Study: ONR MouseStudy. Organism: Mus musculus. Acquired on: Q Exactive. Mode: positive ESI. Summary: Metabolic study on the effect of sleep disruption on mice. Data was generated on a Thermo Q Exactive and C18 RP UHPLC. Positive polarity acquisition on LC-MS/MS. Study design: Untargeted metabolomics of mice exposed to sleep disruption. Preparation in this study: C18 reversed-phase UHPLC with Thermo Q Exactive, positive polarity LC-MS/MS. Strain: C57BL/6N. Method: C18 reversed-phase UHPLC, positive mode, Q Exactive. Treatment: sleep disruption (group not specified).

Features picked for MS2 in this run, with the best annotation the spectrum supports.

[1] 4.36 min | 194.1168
m/z 194.1173, h 1000, annotation precursor
m/z 135.0439, h 561, annotation C8H7O2+ (loss of C3H9N)
m/z 58.0656, h 182
m/z 161.0597, h 144
m/z 133.0649, h 133, annotation C9H9O+ (loss of C2H7NO)
m/z 105.0699, h 103, annotation C8H9+ (loss of C3H7NO2)
m/z 147.1167, h 100
m/z 121.0285, h 78, annotation C7H5O2+ (loss of C4H11N)
m/z 81.0701, h 56, annotation C6H9+
m/z 149.1327, h 56
ID: Composition C11H16NO2+; not identified further. Estimated probability 1.00.

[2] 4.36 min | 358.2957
m/z 95.0855, h 1000, annotation C7H11+
m/z 81.0701, h 690, annotation C6H9+
m/z 109.1012, h 630, annotation C8H13+
m/z 93.0698, h 617, annotation C7H9+
m/z 149.0962, h 596, annotation C10H13O+
m/z 137.0961, h 572, annotation C9H13O+
m/z 137.0598, h 557
m/z 277.2158, h 541, annotation C18H29O2+ (loss of C2H11NO2)
m/z 133.1010, h 509, annotation C10H13+
m/z 107.0854, h 484, annotation C8H11+
ID: Ion C20H40NO4+, likely [M+NH4]+ of C20H36O4; structure open. Estimated probability 0.91.

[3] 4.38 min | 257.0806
m/z 257.0804, h 1000, annotation precursor
m/z 153.0181, h 528, annotation C7H5O4+
m/z 131.0490, h 378, annotation C9H7O+
m/z 154.0215, h 44
m/z 103.0541, h 38, annotation C8H7+
m/z 132.0524, h 38
m/z 173.0595, h 25, annotation C11H9O2+ (loss of C4H4O2)
m/z 151.0390, h 24, annotation C8H7O3+
m/z 171.0287, h 22
m/z 107.0490, h 17, annotation C7H7O+
ID: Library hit: Pinocembrin; C15H12O4; [M+H]+; O=C1CC(c2ccccc2)Oc2cc(O)cc(O)c21.

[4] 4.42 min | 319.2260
m/z 273.2207, h 1000, annotation C19H29O+ (loss of CH2O2)
m/z 255.2104, h 687, annotation C19H27+ (loss of CH2O2 + H2O)
m/z 301.2153, h 438, annotation C20H29O2+ (loss of H2O)
m/z 319.2260, h 390, annotation precursor
m/z 109.1011, h 389, annotation C8H13+
m/z 123.1167, h 362, annotation C9H15+
m/z 151.1117, h 285, annotation C10H15O+
m/z 147.1167, h 271, annotation C11H15+
m/z 274.2241, h 240
m/z 193.1221, h 208, annotation C12H17O2+
ID: Composition C20H31O3+; not identified further. Estimated probability 1.00.

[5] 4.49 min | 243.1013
m/z 105.0334, h 1000, annotation C7H5O+
m/z 91.0542, h 757, annotation C7H7+
m/z 137.0596, h 233
m/z 243.1013, h 231, annotation precursor
m/z 151.0389, h 152, annotation C8H7O3+ (loss of C7H8)
m/z 106.0368, h 76
m/z 92.0575, h 60
ID: Composition C15H15O3+; not identified further. Estimated probability 1.00.

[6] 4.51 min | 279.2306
m/z 81.0700, h 1000, annotation C6H9+
m/z 95.0855, h 935, annotation C7H11+
m/z 67.0546, h 722, annotation C5H7+
m/z 279.2310, h 406, annotation precursor
m/z 109.1011, h 401, annotation C8H13+
m/z 93.0699, h 199, annotation C7H9+
m/z 123.1168, h 190, annotation C9H15+
m/z 121.1011, h 181, annotation C9H13+
m/z 69.0702, h 179, annotation C5H9+
m/z 107.0855, h 177, annotation C8H11+
ID: Composition C18H31O2+; not identified further. Estimated probability 1.00.

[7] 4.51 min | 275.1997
m/z 275.2000, h 1000, annotation precursor
m/z 133.1012, h 322, annotation C10H13+
m/z 147.1168, h 287, annotation C11H15+
m/z 105.0699, h 272, annotation C8H9+
m/z 119.0855, h 233, annotation C9H11+
m/z 95.0856, h 198, annotation C7H11+
m/z 91.0542, h 189, annotation C7H7+
m/z 145.1012, h 179, annotation C11H13+
m/z 159.1169, h 174, annotation C12H15+
m/z 257.1898, h 150, annotation C18H25O+ (loss of H2O)
ID: Composition C18H27O2+; not identified further. Estimated probability 1.00.

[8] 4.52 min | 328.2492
m/z 121.0284, h 1000, annotation C7H5O2+
m/z 93.0699, h 550, annotation C7H9+
m/z 109.1012, h 498, annotation C8H13+
m/z 79.0544, h 421, annotation C6H7+
m/z 121.1011, h 404, annotation C9H13+
m/z 95.0855, h 402, annotation C7H11+
m/z 67.0546, h 401, annotation C5H7+
m/z 81.0700, h 352, annotation C6H9+
m/z 269.1893, h 334
m/z 119.0855, h 269, annotation C9H11+
ID: Ion C18H34NO4+, likely [M+NH4]+ of C18H30O4; structure open. Estimated probability 0.93.

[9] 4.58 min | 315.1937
m/z 315.1948, h 1000, annotation precursor
m/z 269.1895, h 820, annotation C19H25O+ (loss of CH2O2)
m/z 251.1791, h 332, annotation C19H23+ (loss of CH2O2 + H2O)
m/z 213.1274, h 311, annotation C15H17O+
m/z 95.0855, h 202, annotation C7H11+
m/z 270.1929, h 201
m/z 297.1822, h 176
m/z 241.1950, h 161, annotation C18H25+ (loss of C2H2O3)
m/z 121.1011, h 143, annotation C9H13+
m/z 81.0700, h 139, annotation C6H9+
ID: Composition C20H27O3+; not identified further. Estimated probability 1.00.

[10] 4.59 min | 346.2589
m/z 95.0855, h 1000, annotation C7H11+
m/z 267.1740, h 990
m/z 265.2159, h 937, annotation C17H29O2+ (loss of CH7NO3)
m/z 269.1895, h 928
m/z 329.2108, h 682
m/z 81.0700, h 662, annotation C6H9+
m/z 293.2105, h 638, annotation C18H29O3+ (loss of 2 H2O + NH3)
m/z 187.1116, h 633, annotation C13H15O+
m/z 109.1012, h 626, annotation C8H13+
m/z 121.1011, h 612, annotation C9H13+
ID: Ion C18H36NO5+, likely [M+NH4]+ of C18H32O5; structure open. Estimated probability 0.93.

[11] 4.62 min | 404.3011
m/z 109.1011, h 1000, annotation C8H13+
m/z 229.1433, h 906, annotation C12H21O4+
m/z 67.0546, h 844, annotation C5H7+
m/z 269.1749, h 818
m/z 81.0701, h 716, annotation C6H9+
m/z 93.0699, h 709, annotation C7H9+
m/z 95.0854, h 579, annotation C7H11+
m/z 59.0609, h 532
m/z 99.0803, h 506, annotation C6H11O+
m/z 313.1797, h 490
ID: Ion C21H42NO6+, likely [M+NH4]+ of C21H38O6; structure open. Estimated probability 0.96.

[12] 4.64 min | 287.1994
m/z 287.1997, h 1000, annotation precursor
m/z 85.0649, h 709, annotation C5H9O+
m/z 231.1379, h 522, annotation C15H19O2+ (loss of C4H8)
m/z 269.1892, h 498, annotation C19H25O+ (loss of H2O)
m/z 213.1275, h 343, annotation C15H17O+ (loss of C4H10O)
m/z 173.0961, h 313, annotation C12H13O+
m/z 167.0338, h 281
m/z 241.1953, h 237, annotation C18H25+ (loss of CH2O2)
m/z 147.0442, h 224, annotation C9H7O2+
m/z 95.0855, h 196, annotation C7H11+
ID: Composition C19H27O2+; not identified further. Estimated probability 0.99.

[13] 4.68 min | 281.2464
m/z 69.0702, h 1000, annotation C5H9+
m/z 83.0856, h 875, annotation C6H11+
m/z 97.1012, h 800, annotation C7H13+
m/z 95.0855, h 646, annotation C7H11+
m/z 81.0700, h 589, annotation C6H9+
m/z 245.2261, h 455, annotation C18H29+ (loss of 2 H2O)
m/z 109.1012, h 424, annotation C8H13+
m/z 111.1168, h 368, annotation C8H15+
m/z 55.0547, h 359, annotation C4H7+
m/z 133.1010, h 357, annotation C10H13+
ID: Composition C18H33O2+; not identified further. Estimated probability 1.00.

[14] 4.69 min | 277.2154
m/z 277.2156, h 1000, annotation precursor
m/z 93.0699, h 465, annotation C7H9+
m/z 121.1011, h 371, annotation C9H13+
m/z 81.0700, h 370, annotation C6H9+
m/z 67.0546, h 316, annotation C5H7+
m/z 107.0854, h 286, annotation C8H11+
m/z 135.1167, h 274, annotation C10H15+
m/z 95.0855, h 253, annotation C7H11+
m/z 119.0856, h 228, annotation C9H11+
m/z 79.0544, h 224, annotation C6H7+
ID: Composition C18H29O2+; not identified further. Class: Fatty Acyls. Estimated probability 1.00.

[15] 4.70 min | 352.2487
m/z 271.2052, h 1000, annotation C19H27O+ (loss of CH7NO3)
m/z 201.1636, h 362, annotation C15H21+
m/z 272.2085, h 233
m/z 253.1949, h 146, annotation C19H25+ (loss of CH9NO4)
m/z 89.0597, h 143
m/z 317.2106, h 96, annotation C20H29O3+ (loss of H2O + NH3)
m/z 202.1670, h 65
m/z 109.1012, h 64, annotation C8H13+
m/z 159.1169, h 62, annotation C12H15+
m/z 147.1167, h 62, annotation C11H15+
ID: Ion C20H34NO4+, likely [M+NH4]+ of C20H30O4; structure open. Estimated probability 0.97.
Candidates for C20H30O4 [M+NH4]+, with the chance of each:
CC12CCC3(C1)C(=O)CC1C(C)(C(=O)O)CCCC1(C)C3C(O)C2 0.06
CC12CCOC1C1C(=O)CC3C(C)(C(=O)O)CCCC3(C)C1CC2 0.05
not listed 0.89

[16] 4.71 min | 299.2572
m/z 69.0702, h 1000, annotation C5H9+
m/z 83.0856, h 970, annotation C6H11+
m/z 97.1012, h 947, annotation C7H13+
m/z 95.0855, h 598, annotation C7H11+
m/z 81.0700, h 578, annotation C6H9+
m/z 111.1168, h 451, annotation C8H15+
m/z 245.2261, h 414, annotation C18H29+ (loss of 3 H2O)
m/z 109.1012, h 360, annotation C8H13+
m/z 263.2365, h 343, annotation C18H31O+ (loss of 2 H2O)
m/z 55.0547, h 329, annotation C4H7+
ID: Composition C18H35O3+; not identified further. Estimated probability 1.00.

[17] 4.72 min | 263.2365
m/z 263.2366, h 1000, annotation precursor
m/z 95.0855, h 715, annotation C7H11+
m/z 81.0700, h 645, annotation C6H9+
m/z 245.2261, h 519, annotation C18H29+ (loss of H2O)
m/z 109.1011, h 487, annotation C8H13+
m/z 67.0546, h 377, annotation C5H7+
m/z 121.1011, h 361, annotation C9H13+
m/z 135.1167, h 286, annotation C10H15+
m/z 123.1167, h 279, annotation C9H15+
m/z 93.0698, h 273, annotation C7H9+
ID: Composition C18H31O+; not identified further. Class: Fatty Acyls. Estimated probability 1.00.

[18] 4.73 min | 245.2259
m/z 245.2263, h 1000, annotation precursor
m/z 133.1011, h 335, annotation C10H13+
m/z 81.0701, h 286, annotation C6H9+
m/z 147.1166, h 282, annotation C11H15+ (loss of C7H14)
m/z 119.0855, h 263, annotation C9H11+
m/z 161.1325, h 263, annotation C12H17+ (loss of C6H12)
m/z 95.0854, h 259, annotation C7H11+
m/z 105.0697, h 231, annotation C8H9+
m/z 121.1013, h 214, annotation C9H13+
m/z 175.1477, h 206, annotation C13H19+ (loss of C5H10)
ID: Composition C18H29+; not identified further. Estimated probability 1.00.

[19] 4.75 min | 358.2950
m/z 95.0856, h 1000, annotation C7H11+
m/z 107.0855, h 705, annotation C8H11+
m/z 277.2150, h 688, annotation C18H29O2+ (loss of C2H11NO2)
m/z 109.1013, h 626, annotation C8H13+
m/z 81.0699, h 533, annotation C6H9+
m/z 67.0546, h 515, annotation C5H7+
m/z 93.0701, h 488, annotation C7H9+
m/z 135.1169, h 483, annotation C10H15+
m/z 121.1010, h 469, annotation C9H13+
m/z 105.0701, h 379, annotation C8H9+
ID: Composition C20H40NO4+; not identified further. Estimated probability 0.97.

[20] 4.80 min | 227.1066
m/z 227.1066, h 1000, annotation precursor
m/z 117.0698, h 362, annotation C9H9+
m/z 149.0597, h 300, annotation C9H9O2+ (loss of C6H6)
m/z 91.0542, h 203, annotation C7H7+
m/z 121.0647, h 168, annotation C8H9O+
m/z 167.0854, h 92, annotation C13H11+ (loss of C2H4O2)
m/z 143.0855, h 90, annotation C11H11+ (loss of C4H4O2)
m/z 129.0697, h 72, annotation C10H9+ (loss of C5H6O2)
m/z 135.0439, h 72, annotation C8H7O2+ (loss of C7H8)
m/z 131.0854, h 64, annotation C10H11+ (loss of C5H4O2)
ID: Composition C15H15O2+; not identified further. Estimated probability 1.00.

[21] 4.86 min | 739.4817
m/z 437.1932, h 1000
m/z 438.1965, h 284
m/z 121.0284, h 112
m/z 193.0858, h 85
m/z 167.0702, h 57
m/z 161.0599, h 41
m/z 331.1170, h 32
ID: No annotation.

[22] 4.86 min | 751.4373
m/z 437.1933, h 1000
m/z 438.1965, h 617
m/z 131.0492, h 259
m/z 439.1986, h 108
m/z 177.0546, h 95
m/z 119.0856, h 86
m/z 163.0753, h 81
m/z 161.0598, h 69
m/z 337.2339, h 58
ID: Unknown.

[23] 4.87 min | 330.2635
m/z 81.0700, h 1000, annotation C6H9+
m/z 67.0546, h 829, annotation C5H7+
m/z 285.1841, h 769
m/z 109.1011, h 740, annotation C8H13+
m/z 93.0698, h 676, annotation C7H9+
m/z 95.0855, h 663, annotation C7H11+
m/z 277.2155, h 627, annotation C18H29O2+ (loss of 2 H2O + NH3)
m/z 173.1175, h 543, annotation C9H17O3+
m/z 139.1116, h 480, annotation C9H15O+
m/z 107.0854, h 445, annotation C8H11+
ID: Ion C18H36NO4+, likely [M+NH4]+ of C18H32O4; structure open. Estimated probability 0.97.

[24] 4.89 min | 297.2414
m/z 279.2312, h 1000, annotation C18H31O2+ (loss of H2O)
m/z 81.0700, h 716, annotation C6H9+
m/z 71.0858, h 713, annotation C5H11+
m/z 99.0804, h 670, annotation C6H11O+
m/z 95.0855, h 642, annotation C7H11+
m/z 147.1167, h 438, annotation C11H15+
m/z 121.1011, h 437, annotation C9H13+
m/z 261.2208, h 382, annotation C18H29O+ (loss of 2 H2O)
m/z 67.0545, h 368, annotation C5H7+
m/z 109.1011, h 321, annotation C8H13+
ID: Composition C18H33O3+; not identified further. Estimated probability 1.00.

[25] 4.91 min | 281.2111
m/z 281.2106, h 1000, annotation precursor
m/z 263.2001, h 724, annotation C17H27O2+ (loss of H2O)
m/z 151.1117, h 437, annotation C10H15O+
m/z 71.0858, h 421, annotation C5H11+
m/z 99.0804, h 358, annotation C6H11O+
m/z 95.0855, h 357, annotation C7H11+
m/z 81.0700, h 310, annotation C6H9+
m/z 67.0546, h 300, annotation C5H7+
m/z 109.1012, h 238, annotation C8H13+
m/z 93.0699, h 215, annotation C7H9+
ID: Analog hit: FA 18:3;O | [M+H]+ | delta -14.0157 | -CH2. 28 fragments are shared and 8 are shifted. So [M+H]+ of C17H28O3. Probably one CH2 fewer (demethylated form or lower homolog); the site is not known. The scaffold is a hypothesis.

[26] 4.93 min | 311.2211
m/z 293.2105, h 1000, annotation C18H29O3+ (loss of H2O)
m/z 137.0961, h 831, annotation C9H13O+
m/z 95.0855, h 750, annotation C7H11+
m/z 155.1067, h 539, annotation C9H15O2+
m/z 81.0701, h 417, annotation C6H9+
m/z 275.2001, h 407, annotation C18H27O2+ (loss of 2 H2O)
m/z 67.0546, h 340, annotation C5H7+
m/z 93.0700, h 323, annotation C7H9+
m/z 109.1012, h 319, annotation C8H13+
m/z 151.1118, h 310, annotation C10H15O+
ID: Composition C18H31O4+; not identified further. Estimated probability 1.00.

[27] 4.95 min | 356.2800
m/z 95.0856, h 1000, annotation C7H11+
m/z 293.2115, h 919, annotation C18H29O3+ (loss of C2H9NO)
m/z 81.0700, h 827, annotation C6H9+
m/z 179.1066, h 786, annotation C11H15O2+
m/z 133.1012, h 743, annotation C10H13+
m/z 109.1011, h 740, annotation C8H13+
m/z 67.0546, h 685, annotation C5H7+
m/z 121.1011, h 604, annotation C9H13+
m/z 119.0856, h 493, annotation C9H11+
m/z 107.0855, h 487, annotation C8H11+
ID: Ion C20H38NO4+, likely [M+NH4]+ of C20H34O4; structure open. Estimated probability 0.94.

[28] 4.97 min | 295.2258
m/z 277.2157, h 1000, annotation C18H29O2+ (loss of H2O)
m/z 81.0701, h 790, annotation C6H9+
m/z 71.0858, h 700, annotation C5H11+
m/z 67.0546, h 692, annotation C5H7+
m/z 95.0855, h 647, annotation C7H11+
m/z 93.0699, h 641, annotation C7H9+
m/z 109.1012, h 454, annotation C8H13+
m/z 99.0804, h 433, annotation C6H11O+
m/z 107.0855, h 418, annotation C8H11+
m/z 295.2257, h 415, annotation precursor
ID: Composition C18H31O3+; not identified further. Estimated probability 1.00.

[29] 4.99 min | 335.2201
m/z 335.2199, h 1000, annotation precursor
m/z 271.2052, h 315, annotation C19H27O+ (loss of CH2O2 + H2O)
m/z 253.1948, h 255, annotation C19H25+ (loss of CH6O4)
m/z 317.2106, h 185, annotation C20H29O3+ (loss of H2O)
m/z 201.1636, h 146, annotation C15H21+
m/z 299.1996, h 145, annotation C20H27O2+ (loss of 2 H2O)
m/z 159.1168, h 130, annotation C12H15+
m/z 289.2155, h 126, annotation C19H29O2+ (loss of CH2O2)
m/z 109.1011, h 97, annotation C8H13+
m/z 197.1323, h 97
ID: Composition C20H31O4+; not identified further. Estimated probability 1.00.

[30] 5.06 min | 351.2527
m/z 271.2053, h 1000, annotation C19H27O+ (loss of C2H8O3)
m/z 179.1430, h 691, annotation C12H19O+
m/z 71.0859, h 578, annotation C5H11+
m/z 99.0805, h 464, annotation C6H11O+
m/z 289.2153, h 451, annotation C19H29O2+ (loss of C2H6O2)
m/z 93.0698, h 448, annotation C7H9+
m/z 95.0855, h 442, annotation C7H11+
m/z 81.0700, h 438, annotation C6H9+
m/z 147.1169, h 438, annotation C11H15+
m/z 151.1118, h 413, annotation C10H15O+
ID: Composition C21H35O4+; not identified further. Estimated probability 1.00.

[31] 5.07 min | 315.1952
m/z 187.1115, h 1000, annotation C13H15O+
m/z 315.1948, h 440, annotation precursor
m/z 188.1147, h 151
m/z 199.1113, h 86, annotation C14H15O+
m/z 269.1893, h 69, annotation C19H25O+ (loss of CH2O2)
m/z 227.1429, h 62, annotation C16H19O+ (loss of C4H8O2)
m/z 213.1270, h 56, annotation C15H17O+
m/z 147.0802, h 43, annotation C10H11O+
m/z 171.0802, h 35, annotation C12H11O+
m/z 145.0645, h 35, annotation C10H9O+
ID: 1,4a-dimethyl-9-oxo-7-propan-2-yl-3,4,10,10a-tetrahydro-2H-phenanthrene-1-carboxylic acid, C20H26O3, [M+H]+, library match (level 2). SMILES CC(C)c1ccc2c(c1)C(=O)CC1C(C)(C(=O)O)CCCC21C

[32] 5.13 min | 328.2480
m/z 125.0960, h 1000, annotation C8H13O+
m/z 293.2104, h 433, annotation C18H29O3+ (loss of H2O + NH3)
m/z 55.0184, h 393, annotation C3H3O+
m/z 109.1012, h 374, annotation C8H13+
m/z 133.1011, h 360, annotation C10H13+
m/z 95.0855, h 327, annotation C7H11+
m/z 81.0700, h 325, annotation C6H9+
m/z 151.1117, h 322, annotation C10H15O+
m/z 275.2001, h 319, annotation C18H27O2+ (loss of 2 H2O + NH3)
m/z 67.0546, h 254, annotation C5H7+
ID: Ion C18H34NO4+, likely [M+NH4]+ of C18H30O4; structure open. Estimated probability 0.97.
